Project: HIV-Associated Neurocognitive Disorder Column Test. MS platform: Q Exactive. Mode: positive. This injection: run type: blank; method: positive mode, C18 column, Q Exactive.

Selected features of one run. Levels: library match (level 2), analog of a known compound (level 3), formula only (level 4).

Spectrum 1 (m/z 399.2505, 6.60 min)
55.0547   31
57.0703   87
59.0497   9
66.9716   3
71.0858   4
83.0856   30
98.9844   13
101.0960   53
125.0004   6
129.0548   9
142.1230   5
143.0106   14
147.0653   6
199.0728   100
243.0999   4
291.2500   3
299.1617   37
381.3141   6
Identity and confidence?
Tri(butoxyethyl)phosphate, CCCCOCCOP(=O)(OCCOCCCC)OCCOCCCC; C18H39O7P, [M+H]+. No standard was run. Likely class: Organic phosphoric acids and derivatives. (p = 0.97).
Structure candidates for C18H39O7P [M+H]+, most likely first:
Tri(butoxyethyl)phosphate, CCCCOCCOP(=O)(OCCOCCCC)OCCOCCCC, p=0.97
something else, p=0.03
Peak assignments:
55.0547: C4H7+
57.0703: C4H9+ (piece *CCCC)
59.0497: C3H7O+
83.0856: C6H11+
98.9844: H4O4P+
101.0960: C6H13O+ (piece *CCOCCCC)
125.0004: C2H6O4P+
129.0548: C6H9O3+
143.0106: C2H8O5P+
147.0653: C6H11O4+
199.0728: C6H16O5P+
243.0999: C8H20O6P+
299.1617: C12H28O6P+ (piece *OP(=O)(OCCOCCCC)OCCOCCCC)

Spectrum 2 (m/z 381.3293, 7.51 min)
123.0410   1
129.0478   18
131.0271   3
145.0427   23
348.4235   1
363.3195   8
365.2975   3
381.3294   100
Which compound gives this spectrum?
No annotation.

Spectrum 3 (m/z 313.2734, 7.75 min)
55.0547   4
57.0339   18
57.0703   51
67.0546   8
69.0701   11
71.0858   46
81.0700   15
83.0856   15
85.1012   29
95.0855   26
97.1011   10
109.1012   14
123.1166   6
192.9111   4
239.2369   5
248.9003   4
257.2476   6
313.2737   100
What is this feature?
The ion is C19H37O3+. Likely class: Glycerolipids. (p = 1.00).
Peak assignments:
55.0547: C4H7+
57.0339: C3H5O+
57.0703: C4H9+
67.0546: C5H7+
69.0701: C5H9+
71.0858: C5H11+
81.0700: C6H9+
83.0856: C6H11+
85.1012: C6H13+
95.0855: C7H11+
97.1011: C7H13+
109.1012: C8H13+
123.1166: C9H15+
239.2369: C16H31O+
257.2476: C16H33O2+
313.2737: C19H37O3+ (precursor)

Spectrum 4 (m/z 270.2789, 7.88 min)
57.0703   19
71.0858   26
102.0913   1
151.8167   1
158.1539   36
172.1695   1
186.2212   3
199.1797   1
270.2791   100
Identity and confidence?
Ion C17H36NO+, likely [M+H]+ of C17H35NO; structure open. (p = 0.97).
Structure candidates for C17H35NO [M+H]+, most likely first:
N,N-bis(2-ethylhexyl)formamide, CCCCC(CC)CN(C=O)CC(CC)CCCC, p=0.28
N,N-dioctylformamide, CCCCCCCCN(C=O)CCCCCCCC, p=0.06
N-octylnonanamide, CCCCCCCCNC(=O)CCCCCCCC, p=0.04
something else, p=0.62
Peak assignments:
57.0703: C4H9+
71.0858: C5H11+
158.1539: C9H20NO+
186.2212: C12H28N+
270.2791: C17H36NO+ (precursor)

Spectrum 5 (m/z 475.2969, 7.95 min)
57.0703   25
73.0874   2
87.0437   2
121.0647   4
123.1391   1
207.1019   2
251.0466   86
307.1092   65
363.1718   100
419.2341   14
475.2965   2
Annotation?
Ion C28H44O4P+, likely [M+H]+ of C28H43O4P; structure open. Likely class: Organic phosphoric acids and derivatives. (p = 0.98).
Structure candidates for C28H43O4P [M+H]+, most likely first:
bis(2,4-ditert-butylphenyl) hydrogen phosphate, CC(C)(C)c1ccc(OP(=O)(O)Oc2ccc(C(C)(C)C)cc2C(C)(C)C)c(C(C)(C)C)c1, p=0.42
something else, p=0.58
Peak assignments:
57.0703: C4H9+
121.0647: C8H9O+
251.0466: C12H12O4P+
307.1092: C16H20O4P+
363.1718: C20H28O4P+
419.2341: C24H36O4P+
475.2965: C28H44O4P+ (precursor)

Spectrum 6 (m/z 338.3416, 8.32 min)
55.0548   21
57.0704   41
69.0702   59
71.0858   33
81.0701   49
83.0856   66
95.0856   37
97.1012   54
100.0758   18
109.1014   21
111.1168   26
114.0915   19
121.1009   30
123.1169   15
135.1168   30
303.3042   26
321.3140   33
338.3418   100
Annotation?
[M+H]+ of FA 22:1 amide, C22H43NO; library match, given at the level the spectrum supports.
Peak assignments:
55.0548: C4H7+
57.0704: C4H9+
69.0702: C5H9+
71.0858: C5H11+
81.0701: C6H9+
83.0856: C6H11+
95.0856: C7H11+
97.1012: C7H13+
100.0758: C5H10NO+
109.1014: C8H13+
111.1168: C8H15+
114.0915: C6H12NO+
121.1009: C9H13+
123.1169: C9H15+
135.1168: C10H15+
303.3042: C22H39+
321.3140: C22H41O+
338.3418: C22H44NO+ (precursor)

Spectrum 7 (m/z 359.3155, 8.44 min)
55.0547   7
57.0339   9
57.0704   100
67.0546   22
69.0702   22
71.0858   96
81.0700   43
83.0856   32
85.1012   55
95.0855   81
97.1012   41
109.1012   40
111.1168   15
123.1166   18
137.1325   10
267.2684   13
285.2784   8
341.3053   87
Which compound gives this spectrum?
Lipid MG 18:0 (C21H42O4, [M+H]+), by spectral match.
Peak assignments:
55.0547: C4H7+
57.0339: C3H5O+
57.0704: C4H9+
67.0546: C5H7+
69.0702: C5H9+
71.0858: C5H11+
81.0700: C6H9+
83.0856: C6H11+
85.1012: C6H13+
95.0855: C7H11+
97.1012: C7H13+
109.1012: C8H13+
111.1168: C8H15+
123.1166: C9H15+
137.1325: C10H17+
267.2684: C18H35O+
285.2784: C18H37O2+
341.3053: C21H41O3+

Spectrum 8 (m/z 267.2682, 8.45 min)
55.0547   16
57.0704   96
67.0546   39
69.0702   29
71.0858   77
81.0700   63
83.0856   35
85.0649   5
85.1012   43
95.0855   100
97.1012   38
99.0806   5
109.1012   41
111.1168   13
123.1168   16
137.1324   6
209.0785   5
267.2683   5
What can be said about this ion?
The ion is C18H35O+. (p = 1.00).
Peak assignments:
55.0547: C4H7+
57.0704: C4H9+
67.0546: C5H7+
69.0702: C5H9+
71.0858: C5H11+
81.0700: C6H9+
83.0856: C6H11+
85.0649: C5H9O+
85.1012: C6H13+
95.0855: C7H11+
97.1012: C7H13+
99.0806: C6H11O+
109.1012: C8H13+
111.1168: C8H15+
123.1168: C9H15+
137.1324: C10H17+
267.2683: C18H35O+ (precursor)

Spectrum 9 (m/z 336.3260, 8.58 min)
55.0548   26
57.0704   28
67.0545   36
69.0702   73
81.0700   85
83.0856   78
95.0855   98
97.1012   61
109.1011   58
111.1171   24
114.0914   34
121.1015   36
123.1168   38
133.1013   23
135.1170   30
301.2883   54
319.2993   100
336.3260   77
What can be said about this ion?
Ion C22H42NO+, likely [M+H]+ of C22H41NO; structure open. (p = 0.93).
Peak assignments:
55.0548: C4H7+
57.0704: C4H9+
67.0545: C5H7+
69.0702: C5H9+
81.0700: C6H9+
83.0856: C6H11+
95.0855: C7H11+
97.1012: C7H13+
109.1011: C8H13+
111.1171: C8H15+
114.0914: C6H12NO+
121.1015: C9H13+
123.1168: C9H15+
133.1013: C10H13+
135.1170: C10H15+
301.2883: C22H37+
319.2993: C22H39O+
336.3260: C22H42NO+ (precursor)

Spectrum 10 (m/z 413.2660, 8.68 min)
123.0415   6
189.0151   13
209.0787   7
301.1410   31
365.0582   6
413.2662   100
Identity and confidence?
Ion C24H38NaO4+, likely [M+Na]+ of C24H38O4; structure open. Likely class: Benzene and substituted derivatives. (p = 0.94).
Structure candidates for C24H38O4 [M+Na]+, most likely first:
Dioctyl Phthalate, CCCCCCCCOC(=O)c1ccccc1C(=O)OCCCCCCCC, p=0.44
Diisooctyl phthalate, CC(C)CCCCCOC(=O)c1ccccc1C(=O)OCCCCCC(C)C, p=0.13
something else, p=0.43
Peak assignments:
123.0415: C5H8NaO2+
189.0151: C8H6NaO4+
209.0787: C9H14NaO4+
301.1410: C16H22NaO4+
413.2662: C24H38NaO4+ (precursor)

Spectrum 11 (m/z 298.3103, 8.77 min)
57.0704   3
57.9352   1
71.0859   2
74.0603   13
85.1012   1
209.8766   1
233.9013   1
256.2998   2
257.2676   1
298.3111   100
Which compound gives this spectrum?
Ion C19H40NO+, likely [M+H]+ of C19H39NO; structure open. (p = 0.97).
Structure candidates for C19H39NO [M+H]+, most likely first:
N-hexadecyl-N-methylacetamide, CCCCCCCCCCCCCCCCN(C)C(C)=O, p=0.18
something else, p=0.82
Peak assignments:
57.0704: C4H9+
71.0859: C5H11+
74.0603: C3H8NO+
85.1012: C6H13+
256.2998: C17H38N+
298.3111: C19H40NO+ (precursor)

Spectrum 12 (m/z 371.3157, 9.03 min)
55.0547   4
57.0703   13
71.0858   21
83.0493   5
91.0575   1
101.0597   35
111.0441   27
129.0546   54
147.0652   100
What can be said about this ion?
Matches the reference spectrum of Di(2-ethylhexyl) adipate. Formula C22H42O4, ion [M+H]+, structure CCCCC(CC)COC(=O)CCCCC(=O)OCC(CC)CCCC.
Peak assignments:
55.0547: C4H7+
57.0703: C4H9+ (piece *CCCC)
71.0858: C5H11+
101.0597: C5H9O2+
111.0441: C6H7O2+
129.0546: C6H9O3+
147.0652: C6H11O4+

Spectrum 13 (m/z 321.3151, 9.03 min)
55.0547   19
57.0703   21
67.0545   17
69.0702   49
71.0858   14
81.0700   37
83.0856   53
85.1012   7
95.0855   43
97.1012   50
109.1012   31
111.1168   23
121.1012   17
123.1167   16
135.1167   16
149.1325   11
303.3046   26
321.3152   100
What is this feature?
The ion is C22H41O+. (p = 1.00).
Peak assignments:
55.0547: C4H7+
57.0703: C4H9+
67.0545: C5H7+
69.0702: C5H9+
71.0858: C5H11+
81.0700: C6H9+
83.0856: C6H11+
85.1012: C6H13+
95.0855: C7H11+
97.1012: C7H13+
109.1012: C8H13+
111.1168: C8H15+
121.1012: C9H13+
123.1167: C9H15+
135.1167: C10H15+
149.1325: C11H17+
303.3046: C22H39+
321.3152: C22H41O+ (precursor)

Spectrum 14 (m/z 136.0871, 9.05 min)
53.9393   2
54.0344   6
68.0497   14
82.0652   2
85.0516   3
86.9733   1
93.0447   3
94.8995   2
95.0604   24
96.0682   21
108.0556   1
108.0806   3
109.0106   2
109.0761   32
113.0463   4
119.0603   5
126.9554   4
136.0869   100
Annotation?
The ion is C7H10N3+. (p = 1.00).
Peak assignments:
54.0344: C3H4N+
68.0497: C4H6N+
82.0652: C5H8N+
93.0447: C5H5N2+
95.0604: C5H7N2+
108.0556: C5H6N3+
109.0761: C6H9N2+
119.0603: C7H7N2+
136.0869: C7H10N3+ (precursor)

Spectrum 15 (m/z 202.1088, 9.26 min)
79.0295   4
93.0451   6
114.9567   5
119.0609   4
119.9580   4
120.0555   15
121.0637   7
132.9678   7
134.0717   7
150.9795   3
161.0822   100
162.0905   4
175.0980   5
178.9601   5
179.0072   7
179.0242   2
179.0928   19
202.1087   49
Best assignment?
The ion is C10H12N5+. (p = 1.00).
Peak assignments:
79.0295: C4H3N2+
93.0451: C5H5N2+
120.0555: C6H6N3+
134.0717: C7H8N3+
161.0822: C8H9N4+
175.0980: C9H11N4+
202.1087: C10H12N5+ (precursor)

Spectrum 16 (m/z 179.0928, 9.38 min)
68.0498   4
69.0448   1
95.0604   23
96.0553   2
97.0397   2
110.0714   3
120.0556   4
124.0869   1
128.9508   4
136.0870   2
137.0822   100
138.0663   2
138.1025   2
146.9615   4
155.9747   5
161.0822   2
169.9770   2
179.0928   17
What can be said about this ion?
The ion is C8H11N4O+. (p = 0.99).
Peak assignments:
68.0498: C4H6N+
95.0604: C5H7N2+
137.0822: C6H9N4+
179.0928: C8H11N4O+ (precursor)

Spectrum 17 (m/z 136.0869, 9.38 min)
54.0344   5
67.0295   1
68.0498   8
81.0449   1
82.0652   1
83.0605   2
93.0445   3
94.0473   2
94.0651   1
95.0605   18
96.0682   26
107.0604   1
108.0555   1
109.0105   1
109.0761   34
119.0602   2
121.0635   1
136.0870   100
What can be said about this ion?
The ion is C7H10N3+. (p = 1.00).
Peak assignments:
54.0344: C3H4N+
68.0498: C4H6N+
83.0605: C4H7N2+
93.0445: C5H5N2+
95.0605: C5H7N2+
109.0761: C6H9N2+
119.0602: C7H7N2+
136.0870: C7H10N3+ (precursor)

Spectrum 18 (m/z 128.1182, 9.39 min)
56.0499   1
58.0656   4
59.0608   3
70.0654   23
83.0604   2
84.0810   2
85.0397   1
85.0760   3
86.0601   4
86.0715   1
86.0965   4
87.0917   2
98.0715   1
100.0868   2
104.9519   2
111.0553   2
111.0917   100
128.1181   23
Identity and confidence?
The ion is C6H14N3+. (p = 1.00).
Structure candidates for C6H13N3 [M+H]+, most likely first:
(2-methyl-1,4,5,6-tetrahydropyrimidin-6-yl)methanamine, CC1=NCCC(CN)N1, p=0.12
3-(3-aminopropylamino)propanenitrile, N#CCCNCCCN, p=0.06
something else, p=0.82
Peak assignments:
58.0656: C3H8N+
70.0654: C4H8N+
86.0965: C5H12N+
111.0917: C6H11N2+
128.1181: C6H14N3+ (precursor)

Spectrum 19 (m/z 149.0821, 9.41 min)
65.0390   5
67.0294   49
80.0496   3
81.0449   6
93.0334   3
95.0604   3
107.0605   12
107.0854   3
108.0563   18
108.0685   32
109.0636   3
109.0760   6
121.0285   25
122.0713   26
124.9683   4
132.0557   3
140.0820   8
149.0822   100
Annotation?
The ion is C7H9N4+. (p = 1.00).
Peak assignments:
65.0390: C5H5+
67.0294: C3H3N2+
80.0496: C5H6N+
81.0449: C4H5N2+
95.0604: C5H7N2+
107.0605: C6H7N2+
108.0563: C5H6N3+
108.0685: C6H8N2+•
109.0760: C6H9N2+
122.0713: C6H8N3+
132.0557: C7H6N3+
149.0822: C7H9N4+ (precursor)

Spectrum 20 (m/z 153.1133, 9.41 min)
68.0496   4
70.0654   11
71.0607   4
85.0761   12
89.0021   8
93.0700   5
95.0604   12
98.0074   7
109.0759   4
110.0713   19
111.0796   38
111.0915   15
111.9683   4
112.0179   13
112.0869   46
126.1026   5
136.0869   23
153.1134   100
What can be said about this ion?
The ion is C7H13N4+. (p = 1.00).
Peak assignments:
68.0496: C4H6N+
70.0654: C4H8N+
71.0607: C3H7N2+
85.0761: C4H9N2+
95.0604: C5H7N2+
109.0759: C6H9N2+
110.0713: C5H8N3+
111.0915: C6H11N2+
112.0869: C5H10N3+
126.1026: C6H12N3+
136.0869: C7H10N3+
153.1134: C7H13N4+ (precursor)

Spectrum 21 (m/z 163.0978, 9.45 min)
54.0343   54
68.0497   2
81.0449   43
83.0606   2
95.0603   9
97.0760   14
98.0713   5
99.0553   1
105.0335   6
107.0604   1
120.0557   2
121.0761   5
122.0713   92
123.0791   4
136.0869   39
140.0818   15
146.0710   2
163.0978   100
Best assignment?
The ion is C8H11N4+. (p = 1.00).
Peak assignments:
54.0343: C3H4N+
81.0449: C4H5N2+
95.0603: C5H7N2+
97.0760: C5H9N2+
98.0713: C4H8N3+
121.0761: C7H9N2+
122.0713: C6H8N3+
136.0869: C7H10N3+
163.0978: C8H11N4+ (precursor)

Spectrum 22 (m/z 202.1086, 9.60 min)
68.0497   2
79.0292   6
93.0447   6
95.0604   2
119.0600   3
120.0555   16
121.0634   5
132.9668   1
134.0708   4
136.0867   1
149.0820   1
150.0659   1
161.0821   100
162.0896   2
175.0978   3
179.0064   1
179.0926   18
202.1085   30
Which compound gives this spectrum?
The ion is C10H12N5+. (p = 0.99).
Peak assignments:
79.0292: C4H3N2+
93.0447: C5H5N2+
120.0555: C6H6N3+
134.0708: C7H8N3+
161.0821: C8H9N4+
202.1085: C10H12N5+ (precursor)

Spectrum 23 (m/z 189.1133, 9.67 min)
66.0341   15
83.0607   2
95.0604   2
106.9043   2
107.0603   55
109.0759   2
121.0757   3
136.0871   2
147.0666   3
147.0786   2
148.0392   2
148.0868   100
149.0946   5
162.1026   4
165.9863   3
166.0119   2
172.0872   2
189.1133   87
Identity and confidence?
The ion is C10H13N4+. (p = 0.99).
Peak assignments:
66.0341: C4H4N+
107.0603: C6H7N2+
148.0868: C8H10N3+
189.1133: C10H13N4+ (precursor)

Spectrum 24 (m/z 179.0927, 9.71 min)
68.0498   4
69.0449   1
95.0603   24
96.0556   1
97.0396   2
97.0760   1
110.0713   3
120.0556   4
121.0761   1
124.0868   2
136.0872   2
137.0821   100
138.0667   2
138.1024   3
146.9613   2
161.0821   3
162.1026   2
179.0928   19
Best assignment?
The ion is C8H11N4O+. (p = 1.00).
Peak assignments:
95.0603: C5H7N2+
137.0821: C6H9N4+
179.0928: C8H11N4O+ (precursor)

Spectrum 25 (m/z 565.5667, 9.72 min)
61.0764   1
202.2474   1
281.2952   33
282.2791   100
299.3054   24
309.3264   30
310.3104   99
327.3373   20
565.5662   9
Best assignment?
Ion C36H73N2O2+, likely [M+H]+ of C36H72N2O2; structure open. (p = 0.99).
Structure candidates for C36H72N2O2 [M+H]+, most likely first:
N-[2-(hexadecanoylamino)ethyl]octadecanamide, CCCCCCCCCCCCCCCCCC(=O)NCCNC(=O)CCCCCCCCCCCCCCC, p=0.54
something else, p=0.46
Peak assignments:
281.2952: C18H37N2+
282.2791: C18H36NO+
299.3054: C18H39N2O+
309.3264: C20H41N2+
310.3104: C20H40NO+
327.3373: C20H43N2O+
565.5662: C36H73N2O2+ (precursor)

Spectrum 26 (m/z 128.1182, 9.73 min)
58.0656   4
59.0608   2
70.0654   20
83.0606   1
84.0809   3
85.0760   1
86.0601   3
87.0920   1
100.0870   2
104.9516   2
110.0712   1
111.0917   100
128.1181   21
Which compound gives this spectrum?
The ion is C6H14N3+. (p = 1.00).
Structure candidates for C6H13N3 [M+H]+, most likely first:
(2-methyl-1,4,5,6-tetrahydropyrimidin-6-yl)methanamine, CC1=NCCC(CN)N1, p=0.13
3-(3-aminopropylamino)propanenitrile, N#CCCNCCCN, p=0.06
something else, p=0.81
Peak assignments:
70.0654: C4H8N+
111.0917: C6H11N2+
128.1181: C6H14N3+ (precursor)

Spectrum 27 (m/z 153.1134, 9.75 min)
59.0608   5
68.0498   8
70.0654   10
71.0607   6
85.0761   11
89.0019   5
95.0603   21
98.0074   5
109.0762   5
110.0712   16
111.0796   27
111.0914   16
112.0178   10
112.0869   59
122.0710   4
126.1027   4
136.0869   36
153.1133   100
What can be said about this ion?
The ion is C7H13N4+. (p = 1.00).
Peak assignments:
59.0608: C2H7N2+
68.0498: C4H6N+
70.0654: C4H8N+
71.0607: C3H7N2+
85.0761: C4H9N2+
95.0603: C5H7N2+
109.0762: C6H9N2+
110.0712: C5H8N3+
111.0914: C6H11N2+
112.0869: C5H10N3+
122.0710: C6H8N3+
126.1027: C6H12N3+
136.0869: C7H10N3+
153.1133: C7H13N4+ (precursor)

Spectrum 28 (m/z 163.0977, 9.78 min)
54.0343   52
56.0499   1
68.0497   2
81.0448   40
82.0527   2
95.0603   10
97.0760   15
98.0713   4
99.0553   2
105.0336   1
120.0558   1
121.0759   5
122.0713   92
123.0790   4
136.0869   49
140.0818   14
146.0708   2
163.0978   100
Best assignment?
The ion is C8H11N4+. (p = 1.00).
Peak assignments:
54.0343: C3H4N+
81.0448: C4H5N2+
95.0603: C5H7N2+
97.0760: C5H9N2+
98.0713: C4H8N3+
121.0759: C7H9N2+
122.0713: C6H8N3+
136.0869: C7H10N3+
163.0978: C8H11N4+ (precursor)

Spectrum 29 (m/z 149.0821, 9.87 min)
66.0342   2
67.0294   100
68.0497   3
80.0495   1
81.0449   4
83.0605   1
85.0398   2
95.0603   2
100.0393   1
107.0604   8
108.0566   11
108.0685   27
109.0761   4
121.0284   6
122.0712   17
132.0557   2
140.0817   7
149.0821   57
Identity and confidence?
The ion is C7H9N4+. (p = 1.00).
Peak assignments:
67.0294: C3H3N2+
81.0449: C4H5N2+
107.0604: C6H7N2+
108.0566: C5H6N3+
108.0685: C6H8N2+•
109.0761: C6H9N2+
122.0712: C6H8N3+
149.0821: C7H9N4+ (precursor)
